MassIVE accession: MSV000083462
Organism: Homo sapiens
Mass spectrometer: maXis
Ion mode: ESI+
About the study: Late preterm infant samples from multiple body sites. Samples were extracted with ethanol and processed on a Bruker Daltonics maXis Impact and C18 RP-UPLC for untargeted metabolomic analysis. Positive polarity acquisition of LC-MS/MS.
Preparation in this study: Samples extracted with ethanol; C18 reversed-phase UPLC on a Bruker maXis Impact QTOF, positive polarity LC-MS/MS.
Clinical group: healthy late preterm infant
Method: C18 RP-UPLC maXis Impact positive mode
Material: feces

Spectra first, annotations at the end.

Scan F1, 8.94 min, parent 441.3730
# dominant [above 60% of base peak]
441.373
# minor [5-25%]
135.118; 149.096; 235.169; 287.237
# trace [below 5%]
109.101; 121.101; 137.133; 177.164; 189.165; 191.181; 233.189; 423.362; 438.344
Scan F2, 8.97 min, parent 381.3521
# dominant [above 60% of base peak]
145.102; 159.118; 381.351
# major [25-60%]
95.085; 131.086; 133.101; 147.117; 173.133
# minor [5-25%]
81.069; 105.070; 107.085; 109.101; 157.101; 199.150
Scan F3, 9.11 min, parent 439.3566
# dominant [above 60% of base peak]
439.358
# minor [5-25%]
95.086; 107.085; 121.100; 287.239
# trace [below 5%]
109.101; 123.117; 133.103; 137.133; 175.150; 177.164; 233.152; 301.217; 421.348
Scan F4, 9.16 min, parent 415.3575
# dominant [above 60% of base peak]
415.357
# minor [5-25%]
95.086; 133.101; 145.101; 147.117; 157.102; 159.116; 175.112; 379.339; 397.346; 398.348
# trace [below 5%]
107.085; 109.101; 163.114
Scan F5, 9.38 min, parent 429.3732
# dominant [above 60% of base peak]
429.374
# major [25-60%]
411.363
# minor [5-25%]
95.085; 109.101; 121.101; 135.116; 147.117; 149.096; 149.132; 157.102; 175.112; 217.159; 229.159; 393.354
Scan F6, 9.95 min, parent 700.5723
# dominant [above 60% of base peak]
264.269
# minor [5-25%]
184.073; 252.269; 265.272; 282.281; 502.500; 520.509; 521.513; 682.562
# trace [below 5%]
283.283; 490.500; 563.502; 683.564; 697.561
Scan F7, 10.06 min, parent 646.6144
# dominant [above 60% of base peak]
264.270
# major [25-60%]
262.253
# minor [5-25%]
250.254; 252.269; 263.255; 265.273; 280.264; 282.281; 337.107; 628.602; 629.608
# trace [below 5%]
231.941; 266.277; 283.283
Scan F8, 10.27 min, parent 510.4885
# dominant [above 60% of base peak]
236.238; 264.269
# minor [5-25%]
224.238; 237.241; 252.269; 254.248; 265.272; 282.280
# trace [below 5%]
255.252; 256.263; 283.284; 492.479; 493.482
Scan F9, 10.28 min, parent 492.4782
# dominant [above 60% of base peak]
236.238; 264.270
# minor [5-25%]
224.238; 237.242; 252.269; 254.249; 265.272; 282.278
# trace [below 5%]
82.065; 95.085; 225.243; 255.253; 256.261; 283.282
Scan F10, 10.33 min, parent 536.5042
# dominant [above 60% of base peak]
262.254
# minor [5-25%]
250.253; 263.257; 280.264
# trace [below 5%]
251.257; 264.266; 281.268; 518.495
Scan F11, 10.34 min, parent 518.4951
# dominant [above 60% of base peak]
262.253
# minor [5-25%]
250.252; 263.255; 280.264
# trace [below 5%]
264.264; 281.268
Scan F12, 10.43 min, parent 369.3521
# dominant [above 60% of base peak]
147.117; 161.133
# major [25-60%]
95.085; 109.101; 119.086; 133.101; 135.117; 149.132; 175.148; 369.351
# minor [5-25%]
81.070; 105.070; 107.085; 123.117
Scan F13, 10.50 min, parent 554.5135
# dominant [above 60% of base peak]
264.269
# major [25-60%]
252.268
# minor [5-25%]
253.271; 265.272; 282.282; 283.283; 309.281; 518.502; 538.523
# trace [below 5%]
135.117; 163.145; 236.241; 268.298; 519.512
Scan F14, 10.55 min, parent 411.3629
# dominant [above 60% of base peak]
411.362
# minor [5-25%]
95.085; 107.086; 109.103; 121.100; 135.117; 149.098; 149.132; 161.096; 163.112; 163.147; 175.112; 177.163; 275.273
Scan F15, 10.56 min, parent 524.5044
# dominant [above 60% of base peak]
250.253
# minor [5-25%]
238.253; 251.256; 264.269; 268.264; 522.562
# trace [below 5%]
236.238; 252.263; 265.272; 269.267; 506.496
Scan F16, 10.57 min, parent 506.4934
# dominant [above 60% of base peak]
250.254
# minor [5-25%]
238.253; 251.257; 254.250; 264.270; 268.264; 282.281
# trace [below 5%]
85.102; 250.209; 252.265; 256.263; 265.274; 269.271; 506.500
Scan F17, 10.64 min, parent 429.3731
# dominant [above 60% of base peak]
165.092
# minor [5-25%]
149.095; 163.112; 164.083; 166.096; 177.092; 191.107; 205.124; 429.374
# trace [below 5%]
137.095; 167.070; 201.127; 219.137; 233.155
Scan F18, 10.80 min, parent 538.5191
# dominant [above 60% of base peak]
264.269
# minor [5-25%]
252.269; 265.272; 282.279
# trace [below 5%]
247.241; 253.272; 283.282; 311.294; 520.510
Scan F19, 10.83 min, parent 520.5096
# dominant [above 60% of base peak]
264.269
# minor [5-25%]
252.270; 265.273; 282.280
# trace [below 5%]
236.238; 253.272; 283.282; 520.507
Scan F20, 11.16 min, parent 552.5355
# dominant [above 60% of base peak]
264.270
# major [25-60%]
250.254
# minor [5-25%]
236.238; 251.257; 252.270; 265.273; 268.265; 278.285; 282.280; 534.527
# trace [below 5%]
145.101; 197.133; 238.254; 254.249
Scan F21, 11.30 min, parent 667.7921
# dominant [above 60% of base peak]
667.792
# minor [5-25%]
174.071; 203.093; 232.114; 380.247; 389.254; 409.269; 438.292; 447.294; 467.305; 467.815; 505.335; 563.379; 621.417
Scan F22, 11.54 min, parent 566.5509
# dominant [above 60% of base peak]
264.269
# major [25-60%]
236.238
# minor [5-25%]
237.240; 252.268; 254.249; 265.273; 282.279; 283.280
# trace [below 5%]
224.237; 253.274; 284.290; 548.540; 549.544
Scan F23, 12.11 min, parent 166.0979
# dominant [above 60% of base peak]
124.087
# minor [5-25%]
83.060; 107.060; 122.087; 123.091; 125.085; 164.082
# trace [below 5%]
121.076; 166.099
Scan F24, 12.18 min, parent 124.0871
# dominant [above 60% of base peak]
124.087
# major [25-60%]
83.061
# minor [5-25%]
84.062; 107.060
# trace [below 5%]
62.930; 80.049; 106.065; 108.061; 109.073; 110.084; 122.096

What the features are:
F1 (441.3730): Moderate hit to 11-oxo-alpha-amyrin, CC1CCC2(C)CCC3(C)C(=CC(=O)C4C5(C)CCC(O)C(C)(C)C5CCC43C)C2C1C; C30H48O2 as [M+H]+. The formula is firmer than the structure. Belongs to Prenol lipids.
Peak formulas, by exact mass: 441.373 precursor; 423.362 C30H47O+ (H2O lost); 287.237 C20H31O+; 235.169 C15H23O2+; 233.189 C16H25O+; 191.181 C14H23+; 189.165 C14H21+; 177.164 C13H21+; 149.096 C10H13O+; 137.133 C10H17+; 135.118 C10H15+; 121.101 C9H13+; 109.101 C8H13+
F2 (381.3521): Ion formula C28H45+; adduct and structure open. Class: Steroids and steroid derivatives.
Peak formulas, by exact mass: 381.351 precursor; 199.150 C15H19+; 173.133 C13H17+; 159.118 C12H15+; 157.101 C12H13+; 147.117 C11H15+; 145.102 C11H13+; 133.101 C10H13+; 131.086 C10H11+; 109.101 C8H13+; 107.085 C8H11+; 105.070 C8H9+; 95.085 C7H11+; 81.069 C6H9+
F3 (439.3566): Likely formula C30H46O2 ([M+H]+, ion C30H47O2+). Class: Prenol lipids.
Peak formulas, by exact mass: 439.358 precursor; 421.348 C30H45O+ (H2O lost); 301.217 C20H29O2+; 287.239 C20H31O+; 233.152 C15H21O2+; 177.164 C13H21+; 175.150 C13H19+; 137.133 C10H17+; 133.103 C10H13+; 123.117 C9H15+; 121.100 C9H13+; 109.101 C8H13+; 107.085 C8H11+; 95.086 C7H11+
F4 (415.3575): Likely formula C28H46O2 ([M+H]+, ion C28H47O2+). Class: Steroids and steroid derivatives.
Possible structures for C28H46O2 [M+H]+ (probability): 0.17 CC(C)C(C)CCC(C)C1CCC2C3C(C=O)=C4CC(O)CCC4(C)C3CCC12C; 0.12 7-Ketocampesterol, CC(C)C(C)CCC(C)C1CCC2C3C(=O)C=C4CC(O)CCC4(C)C3CCC12C; 0.03 CCC(CCCC1CCC2C3C(=O)C=C4CC(O)CCC4(C)C3CCC12C)C(C)C; 0.68 none of these
Peak formulas, by exact mass: 415.357 precursor; 397.346 C28H45O+ (H2O lost); 379.339 C28H43+ (2 H2O lost); 175.112 C12H15O+; 163.114 C11H15O+; 159.116 C12H15+; 157.102 C12H13+; 147.117 C11H15+; 145.101 C11H13+; 133.101 C10H13+; 109.101 C8H13+; 107.085 C8H11+; 95.086 C7H11+
F5 (429.3732): Likely formula C29H48O2 ([M+H]+, ion C29H49O2+).
Possible structures for C29H48O2 [M+H]+ (probability): 0.12 CCC(CCC(C)C1CCC2C3C(=O)C=C4CC(O)CCC4(C)C3CCC12C)C(C)C; 0.08 CCC(CCC(C)C1CCC2C3C(C=O)=C4CC(O)CCC4(C)C3CCC12C)C(C)C; 0.04 Stigmastane-3,6-dione, CCC(CCC(C)C1CCC2C3CC(=O)C4CC(=O)CCC4(C)C3CCC12C)C(C)C; 0.76 none of these
Peak formulas, by exact mass: 429.374 precursor; 411.363 C29H47O+ (H2O lost); 393.354 C29H45+ (2 H2O lost); 229.159 C16H21O+; 217.159 C15H21O+; 175.112 C12H15O+; 157.102 C12H13+; 149.132 C11H17+; 149.096 C10H13O+; 147.117 C11H15+; 135.116 C10H15+; 121.101 C9H13+; 109.101 C8H13+; 95.085 C7H11+
F6 (700.5723): hexosylceramide; HexCer 18:1;O2/16:0; C40H77NO8; [M+H]+. Double-bond positions are not determined.
Peak formulas, by exact mass: 682.562 C40H76NO7+ (H2O lost); 520.509 C34H66NO2+; 502.500 C34H64NO+; 282.281 C18H36NO+; 264.269 C18H34N+; 252.269 C17H34N+
F7 (646.6144): Lipid: Cer 42:3;O2 (C42H79NO3, [M+H]+). Sum composition; the individual chains are not resolved.
Peak formulas, by exact mass: 628.602 C42H78NO2+ (H2O lost); 282.281 C18H36NO+; 280.264 C18H34NO+; 264.270 C18H34N+; 262.253 C18H32N+; 252.269 C17H34N+; 250.254 C17H32N+
F8 (510.4885): [M+H]+ of Cer 32:1;O2, C32H63NO3 (rule-based lipid annotation). Only the total of carbons and double bonds is known.
Peak formulas, by exact mass: 282.280 C18H36NO+; 264.269 C18H34N+; 254.248 C16H32NO+; 252.269 C17H34N+; 236.238 C16H30N+; 224.238 C15H30N+
F9 (492.4782): Lipid: Cer 32:1;O2 (C32H63NO3, [M+H-H2O]+). Only the total of carbons and double bonds is known.
Peak formulas, by exact mass: 282.278 C18H36NO+; 264.270 C18H34N+; 254.249 C16H32NO+; 252.269 C17H34N+; 236.238 C16H30N+; 224.238 C15H30N+
F10 (536.5042): Likely formula C34H65NO3 ([M+H]+, ion C34H66NO3+). Class: Sphingolipids.
Peak formulas, by exact mass: 518.495 C34H64NO2+ (H2O lost); 280.264 C18H34NO+; 262.254 C18H32N+; 250.253 C17H32N+
F11 (518.4951): Likely formula C34H65NO3 ([M+H-H2O]+, ion C34H64NO2+).
Peak formulas, by exact mass: 280.264 C18H34NO+; 262.253 C18H32N+; 250.252 C17H32N+
F12 (369.3521): Ion formula C27H45+; adduct and structure open.
Peak formulas, by exact mass: 369.351 precursor; 175.148 C13H19+; 161.133 C12H17+; 149.132 C11H17+; 147.117 C11H15+; 135.117 C10H15+; 133.101 C10H13+; 123.117 C9H15+; 119.086 C9H11+; 109.101 C8H13+; 107.085 C8H11+; 105.070 C8H9+; 95.085 C7H11+; 81.070 C6H9+
F13 (554.5135): Likely formula C34H67NO4 ([M+H]+, ion C34H68NO4+).
Peak formulas, by exact mass: 309.281 C20H37O2+; 282.282 C18H36NO+; 264.269 C18H34N+; 252.268 C17H34N+; 135.117 C10H15+
F14 (411.3629): Ion formula C29H47O+; adduct and structure open. Class: Steroids and steroid derivatives.
Possible structures for C29H46O [M+H]+ (probability): 0.36 Stigmasta-4,6-dien-3-one, CCC(CCC(C)C1CCC2C3C=CC4=CC(=O)CCC4(C)C3CCC12C)C(C)C; 0.06 Stigmasta-3,5-dien-7-one, CCC(CCC(C)C1CCC2C3C(=O)C=C4C=CCCC4(C)C3CCC12C)C(C)C; 0.58 none of these
Peak formulas, by exact mass: 411.362 precursor; 275.273 C20H35+; 177.163 C13H21+; 175.112 C12H15O+; 163.147 C12H19+; 163.112 C11H15O+; 161.096 C11H13O+; 149.132 C11H17+; 149.098 C10H13O+; 135.117 C10H15+; 121.100 C9H13+; 109.103 C8H13+; 107.086 C8H11+; 95.085 C7H11+
F15 (524.5044): Likely formula C33H65NO3 ([M+H]+, ion C33H66NO3+).
Peak formulas, by exact mass: 268.264 C17H34NO+; 264.269 C18H34N+; 250.253 C17H32N+; 238.253 C16H32N+
F16 (506.4934): Likely formula C33H65NO3 ([M+H-H2O]+, ion C33H64NO2+). Class: Sphingolipids.
Peak formulas, by exact mass: 506.500 precursor; 282.281 C18H36NO+; 268.264 C17H34NO+; 264.270 C18H34N+; 256.263 C16H34NO+; 254.250 C16H32NO+; 250.254 C17H32N+; 238.253 C16H32N+; 85.102 C6H13+
F17 (429.3731): Likely formula C29H48O2 ([M+H]+, ion C29H49O2+). Class: Prenol lipids.
Possible structures for C29H48O2 [M+H]+ (probability): 0.30 C=C(C)CCCC(C)CCCC(C)CCCC1(C)CCc2c(C)c(O)c(C)c(C)c2O1; 0.03 C=C(C)C(CCC(C)CCCC(C)C)CCC1(C)CCc2c(C)c(O)c(C)c(C)c2O1; 0.67 none of these
Peak formulas, by exact mass: 429.374 precursor; 219.137 C14H19O2+; 205.124 C13H17O2+; 191.107 C12H15O2+; 177.092 C11H13O2+; 165.092 C10H13O2+; 163.112 C11H15O+; 149.095 C10H13O+; 137.095 C9H13O+
F18 (538.5191): Head-group and chain ions give ceramide: Cer 18:1;O2/16:0, C34H67NO3, [M+H]+.
Peak formulas, by exact mass: 520.510 C34H66NO2+ (H2O lost); 282.279 C18H36NO+; 264.269 C18H34N+; 252.269 C17H34N+
F19 (520.5096): Fragments are those of a ceramide. Mass fits Cer 18:1;O2/16:0, C34H67NO3, as [M+H-H2O]+.
Peak formulas, by exact mass: 520.507 precursor; 282.280 C18H36NO+; 264.269 C18H34N+; 252.270 C17H34N+
F20 (552.5355): Fragments are those of a ceramide. Mass fits Cer 18:1;O2/17:0, C35H69NO3, as [M+H]+. Double-bond positions are not determined.
Peak formulas, by exact mass: 534.527 C35H68NO2+ (H2O lost); 282.280 C18H36NO+; 278.285 C19H36N+; 268.265 C17H34NO+; 264.270 C18H34N+; 252.270 C17H34N+; 250.254 C17H32N+; 238.254 C16H32N+; 236.238 C16H30N+
F21 (667.7921): Not annotated.
F22 (566.5509): Cer 36:1;O2, C36H71NO3, [M+H]+; ceramide by its class-specific fragments. Only the total of carbons and double bonds is known.
Peak formulas, by exact mass: 282.279 C18H36NO+; 264.269 C18H34N+; 254.249 C16H32NO+; 252.268 C17H34N+; 236.238 C16H30N+; 224.237 C15H30N+
F23 (166.0979): Likely formula C8H11N3O ([M+H]+, ion C8H12N3O+). Class: Organonitrogen compounds.
Possible structures for C8H11N3O [M+H]+ (probability): 0.05 N-(4,6-dimethylpyrimidin-2-yl)acetamide, CC(=O)Nc1nc(C)cc(C)n1; 0.05 N-(2,5-dimethylpyrimidin-4-yl)acetamide, CC(=O)Nc1nc(C)ncc1C (in silico); 0.90 none of these
Peak formulas, by exact mass: 166.099 precursor; 124.087 C6H10N3+ (C2H2O lost); 123.091 C7H11N2+ (HNCO lost); 121.076 C7H9N2+ (CH3NO lost); 107.060 C6H7N2+ (C2H5NO lost); 83.060 C4H7N2+ (C4H5NO lost)
F24 (124.0871): Ion formula C6H10N3+; adduct and structure open.
Peak formulas, by exact mass: 124.087 precursor; 107.060 C6H7N2+ (NH3 lost); 83.061 C4H7N2+ (C2H3N lost); 80.049 C5H6N+ (CH4N2 lost)
